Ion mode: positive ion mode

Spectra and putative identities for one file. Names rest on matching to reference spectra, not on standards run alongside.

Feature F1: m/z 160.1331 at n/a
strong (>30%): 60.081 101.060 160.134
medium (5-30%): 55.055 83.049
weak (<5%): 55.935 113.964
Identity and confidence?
Ion formula C8H18NO2+; adduct and structure open.
Peak formulas, by exact mass: m/z 160.134 C8H18NO2+ (precursor); m/z 101.060 C5H9O2+; m/z 83.049 C5H7O+; m/z 60.081 C3H10N+; m/z 55.055 C4H7+

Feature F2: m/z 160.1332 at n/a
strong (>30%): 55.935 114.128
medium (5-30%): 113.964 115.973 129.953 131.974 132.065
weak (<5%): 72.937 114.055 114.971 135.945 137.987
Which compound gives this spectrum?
Ion formula C8H18NO2+; adduct and structure open. Class: Carboxylic acids and derivatives.
Peak formulas, by exact mass: m/z 114.128 C7H16N+

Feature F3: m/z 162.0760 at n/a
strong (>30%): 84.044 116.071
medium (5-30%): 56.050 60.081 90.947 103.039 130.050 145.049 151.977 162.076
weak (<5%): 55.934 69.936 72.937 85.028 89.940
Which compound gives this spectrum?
C6H11NO4, [M+H]+: Glutamic acid gamma methyl ester or an isomer (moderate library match). COC(=O)CCC(N)C(=O)O.
Peak formulas, by exact mass: m/z 162.076 C6H12NO4+ (precursor); m/z 145.049 C6H9O4+; m/z 130.050 C5H8NO3+; m/z 116.071 C5H10NO2+; m/z 103.039 C4H7O3+; m/z 85.028 C4H5O2+; m/z 84.044 C4H6NO+; m/z 56.050 C3H6N+

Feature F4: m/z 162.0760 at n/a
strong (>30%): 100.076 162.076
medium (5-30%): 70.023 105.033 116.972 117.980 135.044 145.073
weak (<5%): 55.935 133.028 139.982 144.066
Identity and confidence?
C6H12NO4+; most likely C6H11NO4 as [M+H]+. No structure assigned.
Peak formulas, by exact mass: m/z 162.076 C6H12NO4+ (precursor); m/z 144.066 C6H10NO3+; m/z 100.076 C5H10NO+

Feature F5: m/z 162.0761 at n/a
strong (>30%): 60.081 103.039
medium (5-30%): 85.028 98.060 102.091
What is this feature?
Ion formula C6H12NO4+; adduct and structure open.
Peak formulas, by exact mass: m/z 103.039 C4H7O3+; m/z 98.060 C5H8NO+; m/z 85.028 C4H5O2+; m/z 60.081 C3H10N+
Possible structures for C6H11NO4 [M+H]+ (probability): 3-aminoadipic acid, NC(CCC(=O)O)CC(=O)O 5%; Aminoadipate, NC(CCCC(=O)O)C(=O)O 4%; 6-amino-4-hydroxy-6-oxohexanoic acid, NC(=O)CC(O)CCC(=O)O 4%; something else 87%

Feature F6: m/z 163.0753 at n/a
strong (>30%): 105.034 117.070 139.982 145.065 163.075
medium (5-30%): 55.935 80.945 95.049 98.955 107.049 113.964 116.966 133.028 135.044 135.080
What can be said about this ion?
C10H11O2+; most likely C10H10O2 as [M+H]+. No structure assigned.
Peak formulas, by exact mass: m/z 163.075 C10H11O2+ (precursor); m/z 145.065 C10H9O+; m/z 135.080 C9H11O+; m/z 135.044 C8H7O2+; m/z 133.028 C8H5O2+; m/z 117.070 C9H9+; m/z 107.049 C7H7O+; m/z 105.034 C7H5O+; m/z 95.049 C6H7O+
Possible structures for C10H10O2 [M+H]+ (probability): Benzoylacetone, CC(=O)CC(=O)c1ccccc1 6%; 4-oxo-4-phenylbutanal, O=CCCC(=O)c1ccccc1 3%; Allyl benzoate, C=CCOC(=O)c1ccccc1 3%; something else 88%

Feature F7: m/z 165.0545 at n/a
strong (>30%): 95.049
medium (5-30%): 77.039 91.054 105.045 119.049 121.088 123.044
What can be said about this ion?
Ion formula C9H9O3+; adduct and structure open.
Peak formulas, by exact mass: m/z 123.044 C7H7O2+; m/z 119.049 C8H7O+; m/z 95.049 C6H7O+; m/z 91.054 C7H7+; m/z 77.039 C6H5+

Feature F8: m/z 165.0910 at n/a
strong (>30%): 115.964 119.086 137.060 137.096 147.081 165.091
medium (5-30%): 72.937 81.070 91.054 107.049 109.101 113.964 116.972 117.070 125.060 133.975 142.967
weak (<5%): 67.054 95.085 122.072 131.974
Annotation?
Ion formula C10H13O2+; adduct and structure open.
Peak formulas, by exact mass: m/z 165.091 C10H13O2+ (precursor); m/z 147.081 C10H11O+; m/z 137.096 C9H13O+; m/z 137.060 C8H9O2+; m/z 125.060 C7H9O2+; m/z 119.086 C9H11+; m/z 117.070 C9H9+; m/z 109.101 C8H13+; m/z 107.049 C7H7O+; m/z 95.085 C7H11+; m/z 91.054 C7H7+; m/z 81.070 C6H9+; m/z 67.054 C5H7+

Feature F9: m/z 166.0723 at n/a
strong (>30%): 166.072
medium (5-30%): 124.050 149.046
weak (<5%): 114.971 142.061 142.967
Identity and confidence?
C6H8N5O+; most likely C6H7N5O as [M+H]+. No structure assigned.
Peak formulas, by exact mass: m/z 166.072 C6H8N5O+ (precursor); m/z 149.046 C6H5N4O+; m/z 124.050 C5H6N3O+
Possible structures for C6H7N5O [M+H]+ (probability): 7-MeG, Cn1cnc2nc(N)nc(O)c21 47%; 9-Methylguanine, Cn1cnc2c(O)nc(N)nc21 6%; 1-Methylguanine, Cn1c(N)nc2nc[nH]c2c1=O 6%; something else 41%

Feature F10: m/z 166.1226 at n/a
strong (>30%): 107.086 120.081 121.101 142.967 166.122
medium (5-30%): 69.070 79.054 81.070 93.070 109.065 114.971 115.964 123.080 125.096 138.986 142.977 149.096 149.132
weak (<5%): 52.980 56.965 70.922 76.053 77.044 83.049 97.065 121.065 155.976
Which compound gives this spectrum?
Ion formula C10H16NO+; adduct and structure open.
Peak formulas, by exact mass: m/z 166.122 C10H16NO+ (precursor); m/z 149.096 C10H13O+; m/z 125.096 C8H13O+; m/z 123.080 C8H11O+; m/z 121.101 C9H13+; m/z 121.065 C8H9O+; m/z 120.081 C8H10N+; m/z 109.065 C7H9O+; m/z 107.086 C8H11+; m/z 97.065 C6H9O+; m/z 93.070 C7H9+; m/z 83.049 C5H7O+; m/z 81.070 C6H9+; m/z 79.054 C6H7+; m/z 69.070 C5H9+

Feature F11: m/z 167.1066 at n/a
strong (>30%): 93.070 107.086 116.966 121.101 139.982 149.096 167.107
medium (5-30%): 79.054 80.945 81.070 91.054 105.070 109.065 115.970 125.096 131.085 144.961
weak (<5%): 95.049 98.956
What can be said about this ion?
Ion formula C10H15O2+; adduct and structure open.
Peak formulas, by exact mass: m/z 167.107 C10H15O2+ (precursor); m/z 149.096 C10H13O+; m/z 131.085 C10H11+; m/z 125.096 C8H13O+; m/z 121.101 C9H13+; m/z 109.065 C7H9O+; m/z 107.086 C8H11+; m/z 105.070 C8H9+; m/z 95.049 C6H7O+; m/z 93.070 C7H9+; m/z 91.054 C7H7+; m/z 81.070 C6H9+; m/z 79.054 C6H7+

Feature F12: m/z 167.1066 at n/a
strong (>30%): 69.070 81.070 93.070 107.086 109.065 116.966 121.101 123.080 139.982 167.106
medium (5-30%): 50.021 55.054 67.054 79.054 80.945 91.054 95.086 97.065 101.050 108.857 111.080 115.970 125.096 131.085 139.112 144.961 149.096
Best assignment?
Ion formula C10H15O2+; adduct and structure open.
Peak formulas, by exact mass: m/z 167.106 C10H15O2+ (precursor); m/z 149.096 C10H13O+; m/z 139.112 C9H15O+; m/z 131.085 C10H11+; m/z 125.096 C8H13O+; m/z 123.080 C8H11O+; m/z 121.101 C9H13+; m/z 111.080 C7H11O+; m/z 109.065 C7H9O+; m/z 107.086 C8H11+; m/z 97.065 C6H9O+; m/z 95.086 C7H11+; m/z 93.070 C7H9+; m/z 91.054 C7H7+; m/z 81.070 C6H9+; m/z 79.054 C6H7+; m/z 69.070 C5H9+; m/z 67.054 C5H7+; m/z 55.054 C4H7+

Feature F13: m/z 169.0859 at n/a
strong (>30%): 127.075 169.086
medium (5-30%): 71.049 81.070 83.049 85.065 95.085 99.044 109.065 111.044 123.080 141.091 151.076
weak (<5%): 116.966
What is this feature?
Ion formula C9H13O3+; adduct and structure open.
Peak formulas, by exact mass: m/z 169.086 C9H13O3+ (precursor); m/z 151.076 C9H11O2+; m/z 141.091 C8H13O2+; m/z 127.075 C7H11O2+; m/z 123.080 C8H11O+; m/z 111.044 C6H7O2+; m/z 109.065 C7H9O+; m/z 99.044 C5H7O2+; m/z 95.085 C7H11+; m/z 85.065 C5H9O+; m/z 83.049 C5H7O+; m/z 81.070 C6H9+; m/z 71.049 C4H7O+

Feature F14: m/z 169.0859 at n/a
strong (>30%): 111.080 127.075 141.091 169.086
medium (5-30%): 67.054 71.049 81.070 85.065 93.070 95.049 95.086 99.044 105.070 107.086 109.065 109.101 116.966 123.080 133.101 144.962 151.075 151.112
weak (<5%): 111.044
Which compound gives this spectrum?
C9H13O3+; most likely C9H12O3 as [M+H]+. No structure assigned.
Peak formulas, by exact mass: m/z 169.086 C9H13O3+ (precursor); m/z 151.075 C9H11O2+; m/z 141.091 C8H13O2+; m/z 127.075 C7H11O2+; m/z 123.080 C8H11O+; m/z 111.080 C7H11O+; m/z 111.044 C6H7O2+; m/z 109.065 C7H9O+; m/z 107.086 C8H11+; m/z 105.070 C8H9+; m/z 99.044 C5H7O2+; m/z 95.086 C7H11+; m/z 95.049 C6H7O+; m/z 93.070 C7H9+; m/z 85.065 C5H9O+; m/z 81.070 C6H9+; m/z 71.049 C4H7O+; m/z 67.054 C5H7+
Possible structures for C9H12O3 [M+H]+ (probability): 3-methyl-4,7-dioxooct-2-enal, CC(=O)CCC(=O)C(C)=CC=O 6%; 3-acetyl-4-methylhex-3-ene-2,5-dione, CC(=O)C(C)=C(C(C)=O)C(C)=O 5%; 4-acetylhept-3-ene-2,6-dione, CC(=O)C=C(CC(C)=O)C(C)=O 4%; CC(=O)C1=C(C)OC2OCCC12 4%; something else 81%

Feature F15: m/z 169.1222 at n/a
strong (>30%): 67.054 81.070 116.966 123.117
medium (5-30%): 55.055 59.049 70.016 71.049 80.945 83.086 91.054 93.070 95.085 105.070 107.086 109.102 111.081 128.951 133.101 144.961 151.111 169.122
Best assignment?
Ion formula C10H17O2+; adduct and structure open.
Peak formulas, by exact mass: m/z 169.122 C10H17O2+ (precursor); m/z 133.101 C10H13+; m/z 123.117 C9H15+; m/z 111.081 C7H11O+; m/z 109.102 C8H13+; m/z 107.086 C8H11+; m/z 105.070 C8H9+; m/z 95.085 C7H11+; m/z 93.070 C7H9+; m/z 91.054 C7H7+; m/z 83.086 C6H11+; m/z 81.070 C6H9+; m/z 71.049 C4H7O+; m/z 67.054 C5H7+; m/z 59.049 C3H7O+; m/z 55.055 C4H7+

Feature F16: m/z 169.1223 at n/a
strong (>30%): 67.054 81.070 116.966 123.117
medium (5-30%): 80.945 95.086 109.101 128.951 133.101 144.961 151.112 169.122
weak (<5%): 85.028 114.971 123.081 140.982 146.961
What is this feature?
Ion formula C10H17O2+; adduct and structure open.
Peak formulas, by exact mass: m/z 169.122 C10H17O2+ (precursor); m/z 151.112 C10H15O+; m/z 133.101 C10H13+; m/z 123.117 C9H15+; m/z 123.081 C8H11O+; m/z 109.101 C8H13+; m/z 95.086 C7H11+; m/z 85.028 C4H5O2+; m/z 81.070 C6H9+; m/z 67.054 C5H7+

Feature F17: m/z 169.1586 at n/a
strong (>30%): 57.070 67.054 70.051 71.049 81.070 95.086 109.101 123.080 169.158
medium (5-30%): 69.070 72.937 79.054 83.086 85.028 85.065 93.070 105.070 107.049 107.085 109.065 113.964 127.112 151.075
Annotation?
Ion formula C11H21O+; adduct and structure open.
Peak formulas, by exact mass: m/z 169.158 C11H21O+ (precursor); m/z 127.112 C8H15O+; m/z 109.101 C8H13+; m/z 107.085 C8H11+; m/z 95.086 C7H11+; m/z 85.065 C5H9O+; m/z 83.086 C6H11+; m/z 81.070 C6H9+; m/z 79.054 C6H7+; m/z 71.049 C4H7O+; m/z 69.070 C5H9+; m/z 67.054 C5H7+; m/z 57.070 C4H9+

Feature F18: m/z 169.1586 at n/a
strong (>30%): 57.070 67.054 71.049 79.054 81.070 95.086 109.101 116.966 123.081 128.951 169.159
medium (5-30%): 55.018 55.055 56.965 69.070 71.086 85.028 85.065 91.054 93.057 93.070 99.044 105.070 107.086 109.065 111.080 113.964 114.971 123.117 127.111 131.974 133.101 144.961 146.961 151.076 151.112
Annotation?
Ion formula C11H21O+; adduct and structure open.
Peak formulas, by exact mass: m/z 169.159 C11H21O+ (precursor); m/z 127.111 C8H15O+; m/z 123.117 C9H15+; m/z 111.080 C7H11O+; m/z 109.101 C8H13+; m/z 107.086 C8H11+; m/z 95.086 C7H11+; m/z 85.065 C5H9O+; m/z 81.070 C6H9+; m/z 79.054 C6H7+; m/z 71.086 C5H11+; m/z 71.049 C4H7O+; m/z 69.070 C5H9+; m/z 67.054 C5H7+; m/z 57.070 C4H9+; m/z 55.055 C4H7+; m/z 55.018 C3H3O+
